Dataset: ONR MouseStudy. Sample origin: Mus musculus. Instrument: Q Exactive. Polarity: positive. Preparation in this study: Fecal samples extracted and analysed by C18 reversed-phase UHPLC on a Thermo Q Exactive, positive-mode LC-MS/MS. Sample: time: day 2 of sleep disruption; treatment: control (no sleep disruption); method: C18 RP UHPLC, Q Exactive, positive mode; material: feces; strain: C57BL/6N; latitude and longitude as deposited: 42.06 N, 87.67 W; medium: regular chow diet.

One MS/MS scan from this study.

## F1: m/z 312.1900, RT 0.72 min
57.0704; 3 / 70.0655; 99 "C4H8N+" / 71.0859; 2 / 72.0812; 3 "C4H10N+" / 84.0444; 4 / 84.0809; 17 / 86.0965; 9 / 100.0760; 8 / 110.0713; 10 / 116.0706; 28 "C5H10NO2+" / 120.0805; 3 / 126.0551; 3 / 130.0863; 9 / 136.0758; 4 / 156.0770; 4 / 197.1285; 13 "C10H17N2O2+" / 213.1235; 100 "C10H17N2O3+ (C5H9NO lost)" / 214.1264; 12 / 250.1088; 4 / 259.0478; 3 / 266.1487; 20 / 295.1631; 14

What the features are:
F1 (312.1900): Level 3: C15H25N3O4 | [M+H]+ | Val-pro-pro or isomer | CC(C)C(N)C(=O)N1CCCC1C(=O)N1CCCC1C(=O)O. Belongs to Organic Polymers > Polypeptides.
